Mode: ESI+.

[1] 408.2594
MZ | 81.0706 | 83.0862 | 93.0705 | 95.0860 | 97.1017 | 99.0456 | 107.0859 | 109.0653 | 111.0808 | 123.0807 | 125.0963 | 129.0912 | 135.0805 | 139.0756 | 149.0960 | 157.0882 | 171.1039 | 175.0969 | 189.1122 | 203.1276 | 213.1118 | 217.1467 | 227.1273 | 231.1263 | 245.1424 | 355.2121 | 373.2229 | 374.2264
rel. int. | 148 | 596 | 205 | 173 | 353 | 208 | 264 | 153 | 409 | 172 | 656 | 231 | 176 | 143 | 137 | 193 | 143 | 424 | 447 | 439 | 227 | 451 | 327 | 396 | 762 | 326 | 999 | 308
label | C6H9+ | C6H11+ | C7H9+ | C7H11+ | C7H13+ | - | C8H11+ | C7H9O+ | C7H11O+ | - | - | C7H13O2+ | C9H11O+ | C8H11O2+ | C10H13O+ | C11H11N+• | C12H13N+• | C8H15O4+ | C9H17O4+ | C10H19O4+ | C11H17O4+ | C14H19NO+• | - | - | - | C19H31O6+ (loss of 2 H2O + NH3) | C19H33O7+ (loss of H2O + NH3) | -
Interpretation: Composition C19H38NO8+; not identified further. (p = 0.99). Retention time: 3.6 min.

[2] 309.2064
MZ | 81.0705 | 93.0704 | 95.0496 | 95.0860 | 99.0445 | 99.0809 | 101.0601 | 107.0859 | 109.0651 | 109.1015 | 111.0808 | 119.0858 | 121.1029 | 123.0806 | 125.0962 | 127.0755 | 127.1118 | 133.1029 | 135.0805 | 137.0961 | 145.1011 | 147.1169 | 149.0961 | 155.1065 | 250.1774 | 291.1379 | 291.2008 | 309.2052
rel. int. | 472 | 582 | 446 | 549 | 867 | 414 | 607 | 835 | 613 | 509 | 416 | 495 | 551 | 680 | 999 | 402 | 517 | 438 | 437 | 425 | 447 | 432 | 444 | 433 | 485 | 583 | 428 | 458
label | C6H9+ | C7H9+ | C6H7O+ | C7H11+ | C5H7O2+ | C6H11O+ | C5H9O2+ | C8H11+ | C7H9O+ | C8H13+ | C7H11O+ | C9H11+ | - | - | - | C7H11O2+ | C8H15O+ | - | C9H11O+ | C9H13O+ | C11H13+ | C11H15+ | C10H13O+ | C9H15O2+ | - | - | - | C18H29O4+ precursor
Interpretation: Composition C18H29O4+; not identified further. (p = 1.00). Retention time: 3.2 min.

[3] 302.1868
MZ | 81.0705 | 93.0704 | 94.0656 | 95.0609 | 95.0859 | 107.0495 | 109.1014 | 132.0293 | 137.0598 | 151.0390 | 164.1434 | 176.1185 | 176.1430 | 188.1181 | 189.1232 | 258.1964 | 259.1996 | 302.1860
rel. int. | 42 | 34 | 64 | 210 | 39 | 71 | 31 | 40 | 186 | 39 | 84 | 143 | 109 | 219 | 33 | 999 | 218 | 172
label | C6H9+ | - | C6H8N+ | C5H7N2+ | - | C7H7O+ | - | - | C8H9O2+ | - | C11H18N+ | C10H14N3+ | C12H18N+ | C11H14N3+ | - | C16H24N3+ (loss of CO2) | - | C17H24N3O2+ precursor
Interpretation: Best formula C17H23N3O2 as [M+H]+; not identified further. Retention time: 3.3 min.

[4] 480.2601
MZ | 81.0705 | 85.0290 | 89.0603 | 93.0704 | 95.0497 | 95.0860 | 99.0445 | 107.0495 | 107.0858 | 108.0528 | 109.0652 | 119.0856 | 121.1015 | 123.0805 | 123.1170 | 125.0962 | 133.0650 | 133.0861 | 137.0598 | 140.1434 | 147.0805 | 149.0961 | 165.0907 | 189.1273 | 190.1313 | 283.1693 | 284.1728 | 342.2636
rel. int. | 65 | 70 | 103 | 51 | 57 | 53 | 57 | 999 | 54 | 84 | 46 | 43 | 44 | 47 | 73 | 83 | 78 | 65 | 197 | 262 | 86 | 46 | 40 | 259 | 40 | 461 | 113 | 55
label | C6H9+ | C4H5O2+ | C4H9O2+ | C7H9+ | C6H7O+ | C7H11+ | C5H7O2+ | C7H7O+ | C8H11+ | - | C7H9O+ | C9H11+ | C9H13+ | - | C9H15+ | - | C9H9O+ | C6H13O3+ | C8H9O2+ | - | C10H11O+ | C10H13O+ | C10H13O2+ | C13H17O+ | - | C19H23O2+ | - | -
Interpretation: Composition C25H38NO8+; not identified further. Likely class: Diarylheptanoids. (p = 1.00). Retention time: 3.4 min.

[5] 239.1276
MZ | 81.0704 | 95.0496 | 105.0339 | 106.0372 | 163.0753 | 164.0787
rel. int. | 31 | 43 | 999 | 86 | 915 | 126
label | - | C6H7O+ | C7H5O+ | - | C10H11O2+ (loss of C3H8O2) | -
Interpretation: Likely formula C13H18O4 ([M+H]+, ion C13H19O4+). Likely class: Benzene and substituted derivatives. (p = 0.96). Retention time: 3.6 min.

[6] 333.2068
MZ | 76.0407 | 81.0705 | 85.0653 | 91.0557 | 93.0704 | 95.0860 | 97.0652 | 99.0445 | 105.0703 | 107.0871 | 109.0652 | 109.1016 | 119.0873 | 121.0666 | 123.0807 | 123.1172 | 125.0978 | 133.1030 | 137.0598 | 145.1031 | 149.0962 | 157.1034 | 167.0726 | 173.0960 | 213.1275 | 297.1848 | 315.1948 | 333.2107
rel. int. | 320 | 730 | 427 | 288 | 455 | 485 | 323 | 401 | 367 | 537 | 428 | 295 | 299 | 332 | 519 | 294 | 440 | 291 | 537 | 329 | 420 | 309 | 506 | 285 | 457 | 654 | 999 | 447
label | - | C6H9+ | C5H9O+ | - | C7H9+ | C7H11+ | C6H9O+ | C5H7O2+ | C8H9+ | - | C7H9O+ | C8H13+ | - | - | - | C9H15+ | - | - | C8H9O2+ | - | C10H13O+ | - | - | C12H13O+ | C15H17O+ | C20H25O2+ (loss of 2 H2O) | C20H27O3+ (loss of H2O) | C20H29O4+ precursor
Interpretation: Composition C20H29O4+; not identified further. (p = 1.00). Retention time: 3.2 min.

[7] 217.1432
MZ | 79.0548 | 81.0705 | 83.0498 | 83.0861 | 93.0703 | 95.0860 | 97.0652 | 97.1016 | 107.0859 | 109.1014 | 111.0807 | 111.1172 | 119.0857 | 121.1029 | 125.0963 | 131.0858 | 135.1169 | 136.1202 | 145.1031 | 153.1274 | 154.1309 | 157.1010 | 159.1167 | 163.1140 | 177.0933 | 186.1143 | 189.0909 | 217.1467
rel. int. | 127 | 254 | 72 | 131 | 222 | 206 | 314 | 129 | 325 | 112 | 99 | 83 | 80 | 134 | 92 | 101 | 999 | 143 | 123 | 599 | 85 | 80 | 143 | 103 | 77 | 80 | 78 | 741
label | C6H7+ | C6H9+ | C5H7O+ | C6H11+ | C7H9+ | C7H11+ | C6H9O+ | C7H13+ | C8H11+ | C8H13+ | C7H11O+ | C8H15+ | C9H11+ (loss of C2H10O4) | - | - | C10H11+ (loss of CH10O4) | C10H15+ (loss of CH6O4) | - | - | C10H17O+ (loss of CH2O2 + H2O) | - | - | - | - | - | - | - | -
Interpretation: Level 3: related to the [M+H]+ ion of Dodecanedioic acid, O=C(O)CCCCCCCCCCC(=O)O, with -CH2 (-14.0157 Da). Ion C11H21O4+, neutral C11H20O4. Treat the relationship as a lead only. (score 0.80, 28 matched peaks) Possibly an in-source product of scan 1. Retention time: 3.6 min.

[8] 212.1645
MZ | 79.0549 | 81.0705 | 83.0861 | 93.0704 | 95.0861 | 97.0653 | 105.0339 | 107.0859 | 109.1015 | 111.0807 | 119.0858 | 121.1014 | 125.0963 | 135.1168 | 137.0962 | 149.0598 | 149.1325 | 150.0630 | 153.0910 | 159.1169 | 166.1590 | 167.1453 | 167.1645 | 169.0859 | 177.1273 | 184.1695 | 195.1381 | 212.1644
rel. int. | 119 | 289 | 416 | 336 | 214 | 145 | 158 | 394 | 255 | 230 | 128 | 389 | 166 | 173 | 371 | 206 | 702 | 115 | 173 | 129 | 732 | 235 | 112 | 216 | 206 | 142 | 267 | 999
label | C6H7+ | C6H9+ | C6H11+ | C7H9+ | C7H11+ | C6H9O+ | C7H5O+ | C8H11+ | C8H13+ | C7H11O+ | C9H11+ (loss of C3H11NO2) | C9H13+ (loss of C3H9NO2) | - | C10H15+ (loss of C2H7NO2) | C9H13O+ (loss of C3H9NO) | - | C11H17+ (loss of CH5NO2) | - | C9H13O2+ (loss of C3H9N) | C12H15+ (loss of 2 H2O + NH3) | C11H20N+ (loss of CH2O2) | - | - | - | C12H17O+ (loss of H2O + NH3) | C11H22NO+ (loss of CO) | C12H19O2+ (loss of NH3) | C12H22NO2+ precursor
Interpretation: Composition C12H22NO2+; not identified further. (p = 1.00). Retention time: 3.4 min.

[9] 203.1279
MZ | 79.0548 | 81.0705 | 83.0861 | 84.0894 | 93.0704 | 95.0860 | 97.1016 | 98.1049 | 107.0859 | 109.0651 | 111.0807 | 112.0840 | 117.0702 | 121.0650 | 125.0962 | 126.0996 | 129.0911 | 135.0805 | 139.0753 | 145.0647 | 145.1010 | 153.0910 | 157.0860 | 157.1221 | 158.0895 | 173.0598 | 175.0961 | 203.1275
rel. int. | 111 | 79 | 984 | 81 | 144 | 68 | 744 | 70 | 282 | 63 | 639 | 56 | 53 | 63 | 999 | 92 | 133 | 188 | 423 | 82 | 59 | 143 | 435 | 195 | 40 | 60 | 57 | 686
label | C6H7+ | C6H9+ | C6H11+ | - | C7H9+ | C7H11+ | C7H13+ | - | C8H11+ (loss of C2H8O4) | C7H9O+ (loss of C3H10O3) | C7H11O+ (loss of C3H8O3) | - | C9H9+ (loss of CH10O4) | C8H9O+ (loss of C2H10O3) | - | - | C7H13O2+ (loss of C3H6O2) | C9H11O+ (loss of CH8O3) | C8H11O2+ (loss of C2H8O2) | - | - | C9H13O2+ (loss of CH6O2) | C8H13O3+ (loss of C2H6O) | C9H17O2+ (loss of CH2O2) | - | - | C8H15O4+ (loss of C2H4) | C10H19O4+ precursor
Interpretation: Composition C10H19O4+; not identified further. (p = 1.00). Retention time: 3.6 min.

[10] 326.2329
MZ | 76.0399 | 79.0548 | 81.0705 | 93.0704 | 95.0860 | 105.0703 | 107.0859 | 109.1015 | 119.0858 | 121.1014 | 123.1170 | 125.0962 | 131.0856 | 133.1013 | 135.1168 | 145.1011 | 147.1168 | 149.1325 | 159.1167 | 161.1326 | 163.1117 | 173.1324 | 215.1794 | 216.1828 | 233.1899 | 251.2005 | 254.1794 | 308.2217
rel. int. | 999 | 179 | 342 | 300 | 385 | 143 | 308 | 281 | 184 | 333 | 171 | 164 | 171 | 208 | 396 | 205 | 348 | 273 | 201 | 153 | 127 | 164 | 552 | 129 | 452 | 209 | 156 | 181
label | C2H6NO2+ | C6H7+ | C6H9+ | C7H9+ | C7H11+ | C8H9+ | C8H11+ | C8H13+ | C9H11+ | C9H13+ | C9H15+ | - | C10H11+ | C10H13+ | C10H15+ | C11H13+ | C11H15+ | C11H17+ | C12H15+ | C12H17+ | C11H15O+ | C13H17+ | C16H23+ | - | C16H25O+ (loss of C2H7NO3) | C16H27O2+ (loss of C2H5NO2) | - | C18H30NO3+ (loss of H2O)
Interpretation: Composition C18H32NO4+; not identified further. Likely class: Carboxylic acids and derivatives. (p = 0.99). Retention time: 3.3 min.

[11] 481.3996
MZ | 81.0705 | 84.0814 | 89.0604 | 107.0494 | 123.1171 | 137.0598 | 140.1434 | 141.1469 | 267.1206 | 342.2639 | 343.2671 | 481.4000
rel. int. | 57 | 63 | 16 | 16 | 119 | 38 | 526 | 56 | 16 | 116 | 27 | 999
label | C6H9+ | C5H10N+ | - | - | C9H15+ | C8H9O2+ | C9H18N+ | - | - | C19H36NO4+ | - | C28H53N2O4+ precursor
Interpretation: Likely formula C28H52N2O4 ([M+H]+, ion C28H53N2O4+). Likely class: Fatty Acyls. (p = 0.99). Retention time: 3.3 min.
Possible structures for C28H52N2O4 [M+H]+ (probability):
- Bis(2,2,6,6-tetramethyl-4-piperidyl)sebacate, CC1(C)CC(OC(=O)CCCCCCCCC(=O)OC2CC(C)(C)NC(C)(C)C2)CC(C)(C)N1 (16%)
- CC1(C)CC(OC(=O)C(CCCCCCCC(=O)O)C2CC(C)(C)NC(C)(C)C2)CC(C)(C)N1 (4%)
- bis(2,2,4,6-tetramethylpiperidin-4-yl) decanedioate, CC1CC(C)(OC(=O)CCCCCCCCC(=O)OC2(C)CC(C)NC(C)(C)C2)CC(C)(C)N1 (3%)
- bis(2,2,6,6-tetramethylpiperidin-3-yl) decanedioate, CC1(C)CCC(OC(=O)CCCCCCCCC(=O)OC2CCC(C)(C)NC2(C)C)C(C)(C)N1 (3%)
- other (74%)

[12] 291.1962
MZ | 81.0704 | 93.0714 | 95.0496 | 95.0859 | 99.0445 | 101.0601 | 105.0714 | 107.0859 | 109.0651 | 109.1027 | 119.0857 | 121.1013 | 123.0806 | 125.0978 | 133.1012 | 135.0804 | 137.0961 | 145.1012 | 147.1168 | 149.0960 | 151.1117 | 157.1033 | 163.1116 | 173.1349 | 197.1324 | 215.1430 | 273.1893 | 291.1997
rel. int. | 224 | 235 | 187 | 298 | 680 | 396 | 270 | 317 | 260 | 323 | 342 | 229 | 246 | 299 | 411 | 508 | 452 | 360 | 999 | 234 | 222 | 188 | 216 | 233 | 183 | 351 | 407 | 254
label | C6H9+ | - | C6H7O+ | C7H11+ | C5H7O2+ | C5H9O2+ | - | C8H11+ | C7H9O+ | - | C9H11+ | C9H13+ | - | - | C10H13+ | C9H11O+ | C9H13O+ | C11H13+ | C11H15+ | C10H13O+ | C10H15O+ | - | C11H15O+ | - | C15H17+ (loss of C3H10O3) | C15H19O+ (loss of C3H8O2) | - | -
Interpretation: Composition C18H27O3+; not identified further. (p = 1.00). Retention time: 3.2 min.

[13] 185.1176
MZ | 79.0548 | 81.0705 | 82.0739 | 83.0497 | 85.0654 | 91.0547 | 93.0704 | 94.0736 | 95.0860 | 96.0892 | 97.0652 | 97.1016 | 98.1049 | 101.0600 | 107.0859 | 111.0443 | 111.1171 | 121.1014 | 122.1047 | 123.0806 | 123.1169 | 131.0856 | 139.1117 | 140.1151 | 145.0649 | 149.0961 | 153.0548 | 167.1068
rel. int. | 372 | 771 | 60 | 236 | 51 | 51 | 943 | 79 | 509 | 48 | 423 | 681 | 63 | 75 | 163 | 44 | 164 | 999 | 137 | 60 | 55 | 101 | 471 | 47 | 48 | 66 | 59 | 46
label | C6H7+ | C6H9+ | - | C5H7O+ | C5H9O+ | C7H7+ (loss of C3H10O3) | C7H9+ (loss of C3H8O3) | - | C7H11+ (loss of C3H6O3) | - | C6H9O+ (loss of C4H8O2) | C7H13+ (loss of C3H4O3) | - | C5H9O2+ (loss of C5H8O) | C8H11+ (loss of C2H6O3) | C6H7O2+ (loss of C4H10O) | C8H15+ (loss of C2H2O3) | C9H13+ (loss of CH2O2 + H2O) | - | - | C9H15+ (loss of CH2O3) | C10H11+ (loss of 3 H2O) | C9H15O+ (loss of CH2O2) | - | - | C10H13O+ (loss of 2 H2O) | - | C10H15O2+ (loss of H2O)
Interpretation: Likely formula C10H16O3 ([M+H]+, ion C10H17O3+). (p = 0.87). Retention time: 3.2 min.

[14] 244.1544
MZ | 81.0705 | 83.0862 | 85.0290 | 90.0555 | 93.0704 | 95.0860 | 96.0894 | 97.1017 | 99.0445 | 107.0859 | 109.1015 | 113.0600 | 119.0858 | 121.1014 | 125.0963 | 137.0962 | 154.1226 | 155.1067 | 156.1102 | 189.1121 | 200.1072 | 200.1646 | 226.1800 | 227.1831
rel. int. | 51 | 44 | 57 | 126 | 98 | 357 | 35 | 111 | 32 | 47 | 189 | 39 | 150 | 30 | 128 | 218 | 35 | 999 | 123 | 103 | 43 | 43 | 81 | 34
label | C6H9+ | C6H11+ | C4H5O2+ | C3H8NO2+ | C7H9+ | C7H11+ | - | C7H13+ | - | C8H11+ | C8H13+ | - | C9H11+ | - | - | C9H13O+ | - | C9H15O2+ (loss of C3H7NO2) | - | C9H17O4+ (loss of C3H5N) | - | C11H22NO2+ (loss of CO2) | - | -
Interpretation: Composition C12H22NO4+; not identified further. (p = 1.00). Retention time: 3.2 min.

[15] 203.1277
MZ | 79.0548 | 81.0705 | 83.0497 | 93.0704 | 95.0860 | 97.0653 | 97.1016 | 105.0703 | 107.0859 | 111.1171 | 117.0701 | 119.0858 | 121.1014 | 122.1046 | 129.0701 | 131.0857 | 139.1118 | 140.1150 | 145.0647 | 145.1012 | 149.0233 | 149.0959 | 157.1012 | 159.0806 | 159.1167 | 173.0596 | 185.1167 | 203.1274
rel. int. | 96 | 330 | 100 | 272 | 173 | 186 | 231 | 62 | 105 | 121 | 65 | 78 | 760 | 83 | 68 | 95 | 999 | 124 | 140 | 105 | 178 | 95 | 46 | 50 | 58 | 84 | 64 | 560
label | C6H7+ | C6H9+ | C5H7O+ | C7H9+ | C7H11+ | C6H9O+ | C7H13+ | C8H9+ (loss of C2H10O4) | C8H11+ (loss of C2H8O4) | C8H15+ (loss of C2H4O4) | C9H9+ (loss of CH10O4) | C9H11+ (loss of CH8O4) | C9H13+ (loss of CH6O4) | - | - | C10H11+ (loss of H8O4) | C9H15O+ (loss of CH2O2 + H2O) | - | - | - | - | C10H13O+ (loss of 3 H2O) | - | - | - | - | C10H17O3+ (loss of H2O) | C10H19O4+ precursor
Interpretation: Likely formula C10H18O4 ([M+H]+, ion C10H19O4+). (p = 0.98). Retention time: 3.2 min.
Possible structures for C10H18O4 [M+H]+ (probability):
- Sebacic acid, O=C(O)CCCCCCCCC(=O)O (39%)
- other (61%)

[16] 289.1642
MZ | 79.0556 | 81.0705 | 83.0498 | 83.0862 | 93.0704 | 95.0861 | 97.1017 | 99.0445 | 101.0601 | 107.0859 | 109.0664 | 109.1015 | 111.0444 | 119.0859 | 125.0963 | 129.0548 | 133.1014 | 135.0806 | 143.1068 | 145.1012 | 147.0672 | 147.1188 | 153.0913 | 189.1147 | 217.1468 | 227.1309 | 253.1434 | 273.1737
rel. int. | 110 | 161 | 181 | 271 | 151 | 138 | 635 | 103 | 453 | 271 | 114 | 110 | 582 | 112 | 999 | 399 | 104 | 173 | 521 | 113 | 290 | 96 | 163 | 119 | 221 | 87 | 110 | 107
label | - | C6H9+ | C5H7O+ | C6H11+ | C7H9+ | C7H11+ | C7H13+ | C5H7O2+ | C5H9O2+ | C8H11+ | - | C8H13+ | C6H7O2+ | C9H11+ | - | C6H9O3+ | C10H13+ | C9H11O+ | C8H15O2+ | C11H13+ | - | - | C9H13O2+ | - | - | - | C14H21O4+ (loss of 2 H2O) | -
Interpretation: Composition C14H25O6+; not identified further. (p = 0.99). Retention time: 3.7 min.

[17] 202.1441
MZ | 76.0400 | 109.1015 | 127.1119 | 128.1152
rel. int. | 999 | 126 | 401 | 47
label | C2H6NO2+ | C8H13+ (loss of C2H7NO3) | C8H15O+ (loss of C2H5NO2) | -
Interpretation: [M+H]+, C10H19NO3, C(=O)(CCCCCCC)NCC(=O)O, Capryloylglycine [level 2]. Class: Organic acids and derivatives > Carboxylic acids and derivatives. Retention time: 3.5 min.

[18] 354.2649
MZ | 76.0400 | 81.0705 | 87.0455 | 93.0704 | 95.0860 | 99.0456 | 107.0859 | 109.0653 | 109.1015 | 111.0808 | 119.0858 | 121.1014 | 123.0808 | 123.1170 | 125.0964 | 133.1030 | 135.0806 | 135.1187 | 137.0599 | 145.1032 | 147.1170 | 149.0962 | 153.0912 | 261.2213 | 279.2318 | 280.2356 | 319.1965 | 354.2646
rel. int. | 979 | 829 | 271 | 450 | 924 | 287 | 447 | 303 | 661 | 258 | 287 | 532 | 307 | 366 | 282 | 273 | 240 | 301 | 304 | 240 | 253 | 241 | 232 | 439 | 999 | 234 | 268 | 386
label | C2H6NO2+ | C6H9+ | - | C7H9+ | C7H11+ | - | C8H11+ | C7H9O+ | C8H13+ | C7H11O+ | C9H11+ | C9H13+ | - | C9H15+ | - | - | C9H11O+ | - | C8H9O2+ | - | C11H15+ | C10H13O+ | C9H13O2+ | C18H29O+ (loss of C2H7NO3) | C18H31O2+ (loss of C2H5NO2) | - | - | C20H36NO4+ precursor
Interpretation: Best ion formula, uncertain: C20H36NO4+. This ion alone may not settle the call. (p = 0.53). Retention time: 3.5 min.

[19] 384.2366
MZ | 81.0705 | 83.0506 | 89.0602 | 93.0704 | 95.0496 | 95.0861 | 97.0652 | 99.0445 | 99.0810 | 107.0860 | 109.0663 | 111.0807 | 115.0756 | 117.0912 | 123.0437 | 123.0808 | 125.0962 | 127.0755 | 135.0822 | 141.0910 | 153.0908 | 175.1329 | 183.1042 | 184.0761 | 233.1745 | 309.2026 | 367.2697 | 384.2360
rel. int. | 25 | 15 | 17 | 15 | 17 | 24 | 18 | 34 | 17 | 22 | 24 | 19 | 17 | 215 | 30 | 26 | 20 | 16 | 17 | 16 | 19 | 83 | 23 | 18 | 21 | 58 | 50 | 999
label | C6H9+ | - | C4H9O2+ | C7H9+ | C6H7O+ | C7H11+ | C6H9O+ | C5H7O2+ | C6H11O+ | C8H11+ | - | C7H11O+ | C6H11O2+ | C6H13O2+ | C7H7O2+ | - | - | C7H11O2+ | - | C8H13O2+ | C9H13O2+ | C9H19O3+ | C13H13N+• | - | C12H25O4+ | - | - | C18H35NNaO6+ precursor
Interpretation: Likely formula C18H35NO6 ([M+Na]+, ion C18H35NNaO6+). Likely class: Carboxylic acids and derivatives. This ion alone may not settle the call. (p = 0.90). Retention time: 3.2 min.

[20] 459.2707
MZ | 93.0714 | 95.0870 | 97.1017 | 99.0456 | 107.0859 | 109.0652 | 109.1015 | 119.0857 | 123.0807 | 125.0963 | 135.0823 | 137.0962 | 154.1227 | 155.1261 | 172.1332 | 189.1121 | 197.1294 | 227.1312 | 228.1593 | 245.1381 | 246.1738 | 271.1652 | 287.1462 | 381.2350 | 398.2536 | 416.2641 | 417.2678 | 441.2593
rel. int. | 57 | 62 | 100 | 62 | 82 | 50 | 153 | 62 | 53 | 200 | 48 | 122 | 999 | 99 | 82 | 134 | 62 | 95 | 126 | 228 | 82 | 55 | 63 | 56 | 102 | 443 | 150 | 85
label | - | - | C7H13+ | - | C8H11+ | C7H9O+ | C8H13+ | C9H11+ | - | - | - | C9H13O+ | C9H16NO+ | - | C9H18NO2+ | C9H17O4+ | C10H17N2O2+ | - | C12H22NO3+ | C12H21O5+ | - | C13H23N2O4+ | C9H23N2O8+ | - | C21H36NO6+ (loss of CH3NO2) | C21H38NO7+ (loss of HNCO) | - | C22H37N2O7+ (loss of H2O)
Interpretation: Likely formula C22H38N2O8 ([M+H]+, ion C22H39N2O8+). (p = 0.93). Retention time: 3.5 min.

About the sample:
Source given for the study: Homo sapiens
MS platform: Q Exactive
Preparation in this study: Swabs extracted in solvent and analysed by LC-MS/MS on a Q Exactive.
Sample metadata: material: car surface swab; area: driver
Data set: MS Group 3 through 3
